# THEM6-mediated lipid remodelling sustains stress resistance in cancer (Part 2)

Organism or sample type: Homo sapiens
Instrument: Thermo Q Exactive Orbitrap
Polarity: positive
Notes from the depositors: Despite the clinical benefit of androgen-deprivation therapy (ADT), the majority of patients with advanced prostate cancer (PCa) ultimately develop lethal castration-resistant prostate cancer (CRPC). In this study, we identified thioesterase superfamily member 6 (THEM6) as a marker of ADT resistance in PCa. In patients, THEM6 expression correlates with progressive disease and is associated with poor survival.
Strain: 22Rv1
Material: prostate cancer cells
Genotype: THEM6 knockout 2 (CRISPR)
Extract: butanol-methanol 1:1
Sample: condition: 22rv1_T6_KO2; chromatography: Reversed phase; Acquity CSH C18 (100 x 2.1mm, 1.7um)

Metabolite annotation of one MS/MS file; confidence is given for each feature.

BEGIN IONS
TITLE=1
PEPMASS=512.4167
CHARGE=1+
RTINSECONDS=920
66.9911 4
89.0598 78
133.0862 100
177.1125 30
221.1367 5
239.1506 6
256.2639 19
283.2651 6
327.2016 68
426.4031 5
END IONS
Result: C26H58NO8+; most likely C26H54O8 as [M+NH4]+. No structure assigned. Likely class: Organooxygen compounds.
Possible structures for C26H54O8 [M+NH4]+ (probability): Dodecylheptaglycol, CCCCCCCCCCCCOCCOCCOCCOCCOCCOCCOCCO: 0.30; CCCCCCCCCCC(C)OCCOCCOCCOCCOCCOCCOCCO (in silico): 0.05; other: 0.65
Peak formulas, by exact mass: 89.0598 C4H9O2+; 133.0862 C6H13O3+; 177.1125 C8H17O4+; 256.2639 C16H34NO+; 327.2016 C14H31O8+

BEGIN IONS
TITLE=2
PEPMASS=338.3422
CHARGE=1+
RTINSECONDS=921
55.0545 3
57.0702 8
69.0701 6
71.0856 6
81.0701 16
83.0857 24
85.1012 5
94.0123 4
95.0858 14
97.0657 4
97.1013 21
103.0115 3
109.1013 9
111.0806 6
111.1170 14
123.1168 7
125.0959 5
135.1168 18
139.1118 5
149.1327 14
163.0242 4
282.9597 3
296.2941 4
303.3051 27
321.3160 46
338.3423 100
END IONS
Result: Tentative: FA 22:1 amide (C22H43NO, [M+H]+). (fatty acid amide).
Peak formulas, by exact mass: 55.0545 C4H7+; 57.0702 C4H9+; 69.0701 C5H9+; 71.0856 C5H11+; 81.0701 C6H9+; 83.0857 C6H11+; 95.0858 C7H11+; 97.1013 C7H13+; 109.1013 C8H13+; 111.1170 C8H15+; 135.1168 C10H15+; 149.1327 C11H17+; 303.3051 C22H39+ (H2O + NH3 lost); 321.3160 C22H41O+ (NH3 lost); 338.3423 C22H44NO+ (precursor)

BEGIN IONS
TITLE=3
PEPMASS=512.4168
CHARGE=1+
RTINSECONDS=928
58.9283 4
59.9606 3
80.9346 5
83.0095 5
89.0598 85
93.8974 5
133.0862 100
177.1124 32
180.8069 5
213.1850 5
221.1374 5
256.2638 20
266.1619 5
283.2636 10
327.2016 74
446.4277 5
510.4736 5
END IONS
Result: Ion formula C26H58NO8+; adduct and structure open. Likely class: Organooxygen compounds.
Peak formulas, by exact mass: 89.0598 C4H9O2+; 133.0862 C6H13O3+; 177.1124 C8H17O4+; 213.1850 C13H25O2+; 256.2638 C16H34NO+; 327.2016 C14H31O8+

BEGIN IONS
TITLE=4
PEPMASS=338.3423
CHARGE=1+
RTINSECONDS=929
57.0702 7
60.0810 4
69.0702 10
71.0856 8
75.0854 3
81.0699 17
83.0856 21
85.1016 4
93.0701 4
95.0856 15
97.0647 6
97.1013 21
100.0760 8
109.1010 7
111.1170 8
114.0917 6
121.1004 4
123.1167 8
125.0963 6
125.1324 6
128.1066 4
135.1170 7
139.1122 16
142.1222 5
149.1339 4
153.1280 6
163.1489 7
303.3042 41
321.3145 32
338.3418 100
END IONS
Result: C22H44NO+; most likely C22H43NO as [M+H]+. No structure assigned. Likely class: Fatty Acyls.
Peak formulas, by exact mass: 57.0702 C4H9+; 60.0810 C3H10N+; 69.0702 C5H9+; 71.0856 C5H11+; 81.0699 C6H9+; 83.0856 C6H11+; 85.1016 C6H13+; 93.0701 C7H9+; 95.0856 C7H11+; 97.0647 C6H9O+; 97.1013 C7H13+; 100.0760 C5H10NO+; 109.1010 C8H13+; 111.1170 C8H15+; 114.0917 C6H12NO+; 121.1004 C9H13+; 123.1167 C9H15+; 125.0963 C8H13O+; 125.1324 C9H17+; 128.1066 C7H14NO+; 135.1170 C10H15+; 139.1122 C9H15O+; 142.1222 C8H16NO+; 153.1280 C10H17O+; 163.1489 C12H19+; 303.3042 C22H39+ (H2O + NH3 lost); 321.3145 C22H41O+ (NH3 lost); 338.3418 C22H44NO+ (precursor)

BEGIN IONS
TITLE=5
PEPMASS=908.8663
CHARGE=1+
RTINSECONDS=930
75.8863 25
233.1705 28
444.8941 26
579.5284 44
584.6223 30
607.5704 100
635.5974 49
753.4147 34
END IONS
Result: Lipid: TG 54:0 (C57H110O6, [M+NH4]+). Only the total of carbons and double bonds is known.
Peak formulas, by exact mass: 635.5974 C41H79O4+

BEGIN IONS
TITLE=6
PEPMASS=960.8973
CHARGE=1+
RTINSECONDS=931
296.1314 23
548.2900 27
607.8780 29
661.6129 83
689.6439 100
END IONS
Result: C61H118NO6+; most likely C61H114O6 as [M+NH4]+. No structure assigned. Likely class: Glycerolipids.
Peak formulas, by exact mass: 661.6129 C43H81O4+; 689.6439 C45H85O4+

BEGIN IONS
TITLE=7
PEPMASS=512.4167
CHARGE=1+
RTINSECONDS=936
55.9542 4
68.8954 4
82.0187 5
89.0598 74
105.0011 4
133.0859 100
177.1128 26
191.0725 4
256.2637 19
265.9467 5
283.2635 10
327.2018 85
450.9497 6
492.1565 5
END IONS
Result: C26H58NO8+; most likely C26H54O8 as [M+NH4]+. No structure assigned. Likely class: Organooxygen compounds.
Possible structures for C26H54O8 [M+NH4]+ (probability): Dodecylheptaglycol, CCCCCCCCCCCCOCCOCCOCCOCCOCCOCCOCCO: 0.30; CCCCCCCCCCC(C)OCCOCCOCCOCCOCCOCCOCCO (in silico): 0.05; other: 0.65
Peak formulas, by exact mass: 89.0598 C4H9O2+; 133.0859 C6H13O3+; 177.1128 C8H17O4+; 256.2637 C16H34NO+; 327.2018 C14H31O8+

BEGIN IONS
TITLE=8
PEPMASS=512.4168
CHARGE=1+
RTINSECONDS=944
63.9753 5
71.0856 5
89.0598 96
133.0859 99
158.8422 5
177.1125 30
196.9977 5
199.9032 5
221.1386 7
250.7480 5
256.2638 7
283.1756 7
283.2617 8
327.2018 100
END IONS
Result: C26H58NO8+; most likely C26H54O8 as [M+NH4]+. No structure assigned. Likely class: Organooxygen compounds.
Possible structures for C26H54O8 [M+NH4]+ (probability): Dodecylheptaglycol, CCCCCCCCCCCCOCCOCCOCCOCCOCCOCCOCCO: 0.30; CCCCCCCCCCC(C)OCCOCCOCCOCCOCCOCCOCCO (in silico): 0.05; other: 0.65
Peak formulas, by exact mass: 71.0856 C5H11+; 89.0598 C4H9O2+; 133.0859 C6H13O3+; 177.1125 C8H17O4+; 221.1386 C10H21O5+; 256.2638 C16H34NO+; 283.1756 C12H27O7+; 327.2018 C14H31O8+

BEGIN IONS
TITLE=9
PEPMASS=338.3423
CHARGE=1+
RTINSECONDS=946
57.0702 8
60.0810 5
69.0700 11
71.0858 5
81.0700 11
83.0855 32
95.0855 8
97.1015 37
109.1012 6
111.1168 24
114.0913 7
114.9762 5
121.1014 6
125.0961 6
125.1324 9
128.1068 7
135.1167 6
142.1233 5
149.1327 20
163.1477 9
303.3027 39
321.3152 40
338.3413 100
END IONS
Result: C22H44NO+; most likely C22H43NO as [M+H]+. No structure assigned. Likely class: Fatty Acyls.
Peak formulas, by exact mass: 57.0702 C4H9+; 60.0810 C3H10N+; 69.0700 C5H9+; 71.0858 C5H11+; 81.0700 C6H9+; 83.0855 C6H11+; 95.0855 C7H11+; 97.1015 C7H13+; 109.1012 C8H13+; 111.1168 C8H15+; 114.0913 C6H12NO+; 121.1014 C9H13+; 125.0961 C8H13O+; 125.1324 C9H17+; 128.1068 C7H14NO+; 135.1167 C10H15+; 142.1233 C8H16NO+; 149.1327 C11H17+; 163.1477 C12H19+; 321.3152 C22H41O+ (NH3 lost); 338.3413 C22H44NO+ (precursor)

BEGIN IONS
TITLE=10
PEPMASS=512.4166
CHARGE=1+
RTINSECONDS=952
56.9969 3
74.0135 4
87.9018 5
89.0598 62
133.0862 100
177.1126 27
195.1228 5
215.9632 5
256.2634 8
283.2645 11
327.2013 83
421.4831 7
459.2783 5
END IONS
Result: C26H58NO8+; most likely C26H54O8 as [M+NH4]+. No structure assigned. Likely class: Organooxygen compounds.
Possible structures for C26H54O8 [M+NH4]+ (probability): Dodecylheptaglycol, CCCCCCCCCCCCOCCOCCOCCOCCOCCOCCOCCO: 0.30; CCCCCCCCCCC(C)OCCOCCOCCOCCOCCOCCOCCO (in silico): 0.05; other: 0.65
Peak formulas, by exact mass: 89.0598 C4H9O2+; 133.0862 C6H13O3+; 177.1126 C8H17O4+; 195.1228 C8H19O5+; 256.2634 C16H34NO+; 327.2013 C14H31O8+

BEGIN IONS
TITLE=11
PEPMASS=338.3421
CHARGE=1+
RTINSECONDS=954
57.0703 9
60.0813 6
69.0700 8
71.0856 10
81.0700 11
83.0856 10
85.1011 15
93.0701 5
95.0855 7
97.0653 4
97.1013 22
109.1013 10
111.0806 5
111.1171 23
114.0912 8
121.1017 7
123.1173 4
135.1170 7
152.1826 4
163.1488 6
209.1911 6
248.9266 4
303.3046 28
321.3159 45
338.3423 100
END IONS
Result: C22H43NO, [M+H]+: FA 22:1 amide or an isomer (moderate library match). Belongs to fatty acid amide.
Peak formulas, by exact mass: 57.0703 C4H9+; 69.0700 C5H9+; 71.0856 C5H11+; 81.0700 C6H9+; 83.0856 C6H11+; 93.0701 C7H9+; 95.0855 C7H11+; 97.1013 C7H13+; 109.1013 C8H13+; 111.1171 C8H15+; 114.0912 C6H12NO+; 121.1017 C9H13+; 135.1170 C10H15+; 303.3046 C22H39+ (H2O + NH3 lost); 321.3159 C22H41O+ (NH3 lost); 338.3423 C22H44NO+ (precursor)

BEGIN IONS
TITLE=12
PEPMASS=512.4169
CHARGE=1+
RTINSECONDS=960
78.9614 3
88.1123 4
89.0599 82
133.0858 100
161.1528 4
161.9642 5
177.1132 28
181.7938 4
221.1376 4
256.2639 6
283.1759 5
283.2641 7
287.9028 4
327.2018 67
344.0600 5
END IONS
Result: C26H58NO8+; most likely C26H54O8 as [M+NH4]+. No structure assigned. Likely class: Organooxygen compounds.
Possible structures for C26H54O8 [M+NH4]+ (probability): Dodecylheptaglycol, CCCCCCCCCCCCOCCOCCOCCOCCOCCOCCOCCO: 0.30; CCCCCCCCCCC(C)OCCOCCOCCOCCOCCOCCOCCO (in silico): 0.05; other: 0.65
Peak formulas, by exact mass: 89.0599 C4H9O2+; 133.0858 C6H13O3+; 177.1132 C8H17O4+; 256.2639 C16H34NO+; 283.1759 C12H27O7+; 327.2018 C14H31O8+

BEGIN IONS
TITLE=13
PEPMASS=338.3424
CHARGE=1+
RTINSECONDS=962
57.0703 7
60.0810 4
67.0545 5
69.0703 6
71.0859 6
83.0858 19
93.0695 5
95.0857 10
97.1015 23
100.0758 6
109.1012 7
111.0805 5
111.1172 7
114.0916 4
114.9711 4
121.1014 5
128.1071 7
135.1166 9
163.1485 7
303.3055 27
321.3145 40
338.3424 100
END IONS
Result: [M+H]+ of FA 22:1 amide, C22H43NO.
Peak formulas, by exact mass: 57.0703 C4H9+; 60.0810 C3H10N+; 67.0545 C5H7+; 69.0703 C5H9+; 71.0859 C5H11+; 83.0858 C6H11+; 93.0695 C7H9+; 95.0857 C7H11+; 97.1015 C7H13+; 100.0758 C5H10NO+; 109.1012 C8H13+; 111.0805 C7H11O+; 111.1172 C8H15+; 114.0916 C6H12NO+; 121.1014 C9H13+; 128.1071 C7H14NO+; 135.1166 C10H15+; 163.1485 C12H19+; 303.3055 C22H39+ (H2O + NH3 lost); 321.3145 C22H41O+ (NH3 lost); 338.3424 C22H44NO+ (precursor)

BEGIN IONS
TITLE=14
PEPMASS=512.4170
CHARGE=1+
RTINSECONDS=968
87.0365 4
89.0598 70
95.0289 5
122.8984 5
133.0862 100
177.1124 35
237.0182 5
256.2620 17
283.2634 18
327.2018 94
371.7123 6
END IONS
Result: C26H58NO8+; most likely C26H54O8 as [M+NH4]+. No structure assigned. Likely class: Organooxygen compounds.
Possible structures for C26H54O8 [M+NH4]+ (probability): Dodecylheptaglycol, CCCCCCCCCCCCOCCOCCOCCOCCOCCOCCOCCO: 0.30; CCCCCCCCCCC(C)OCCOCCOCCOCCOCCOCCOCCO (in silico): 0.05; other: 0.65
Peak formulas, by exact mass: 89.0598 C4H9O2+; 133.0862 C6H13O3+; 177.1124 C8H17O4+; 327.2018 C14H31O8+

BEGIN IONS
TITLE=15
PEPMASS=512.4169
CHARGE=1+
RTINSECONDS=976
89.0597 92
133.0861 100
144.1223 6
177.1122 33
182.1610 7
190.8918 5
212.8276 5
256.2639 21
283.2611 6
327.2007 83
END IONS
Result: Ion formula C26H58NO8+; adduct and structure open. Likely class: Organooxygen compounds.
Peak formulas, by exact mass: 89.0597 C4H9O2+; 133.0861 C6H13O3+; 177.1122 C8H17O4+; 256.2639 C16H34NO+; 327.2007 C14H31O8+

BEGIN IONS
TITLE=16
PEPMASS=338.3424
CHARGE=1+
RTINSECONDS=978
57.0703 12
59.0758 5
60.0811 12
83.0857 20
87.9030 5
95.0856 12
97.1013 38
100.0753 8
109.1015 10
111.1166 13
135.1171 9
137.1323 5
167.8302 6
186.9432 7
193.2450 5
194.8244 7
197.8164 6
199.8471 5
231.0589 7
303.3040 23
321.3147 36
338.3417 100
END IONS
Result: [M+H]+ of FA 22:1 amide, C22H43NO.
Peak formulas, by exact mass: 57.0703 C4H9+; 60.0811 C3H10N+; 83.0857 C6H11+; 95.0856 C7H11+; 97.1013 C7H13+; 100.0753 C5H10NO+; 109.1015 C8H13+; 111.1166 C8H15+; 135.1171 C10H15+; 137.1323 C10H17+; 303.3040 C22H39+ (H2O + NH3 lost); 321.3147 C22H41O+ (NH3 lost); 338.3417 C22H44NO+ (precursor)

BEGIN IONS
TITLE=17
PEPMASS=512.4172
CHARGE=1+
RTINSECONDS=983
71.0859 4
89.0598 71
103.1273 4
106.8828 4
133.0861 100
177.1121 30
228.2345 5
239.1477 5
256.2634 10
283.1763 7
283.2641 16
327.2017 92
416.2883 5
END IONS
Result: C26H58NO8+; most likely C26H54O8 as [M+NH4]+. No structure assigned. Likely class: Organooxygen compounds.
Possible structures for C26H54O8 [M+NH4]+ (probability): Dodecylheptaglycol, CCCCCCCCCCCCOCCOCCOCCOCCOCCOCCOCCO: 0.30; CCCCCCCCCCC(C)OCCOCCOCCOCCOCCOCCOCCO (in silico): 0.05; other: 0.65
Peak formulas, by exact mass: 89.0598 C4H9O2+; 133.0861 C6H13O3+; 177.1121 C8H17O4+; 256.2634 C16H34NO+; 283.1763 C12H27O7+; 327.2017 C14H31O8+

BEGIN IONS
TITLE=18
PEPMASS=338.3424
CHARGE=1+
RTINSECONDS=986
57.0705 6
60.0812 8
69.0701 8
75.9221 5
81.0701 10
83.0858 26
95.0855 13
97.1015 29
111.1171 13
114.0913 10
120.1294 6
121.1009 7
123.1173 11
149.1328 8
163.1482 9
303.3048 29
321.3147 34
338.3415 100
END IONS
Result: [M+H]+ of FA 22:1 amide, C22H43NO.
Peak formulas, by exact mass: 57.0705 C4H9+; 60.0812 C3H10N+; 69.0701 C5H9+; 81.0701 C6H9+; 83.0858 C6H11+; 95.0855 C7H11+; 97.1015 C7H13+; 111.1171 C8H15+; 114.0913 C6H12NO+; 121.1009 C9H13+; 123.1173 C9H15+; 149.1328 C11H17+; 163.1482 C12H19+; 303.3048 C22H39+ (H2O + NH3 lost); 321.3147 C22H41O+ (NH3 lost); 338.3415 C22H44NO+ (precursor)
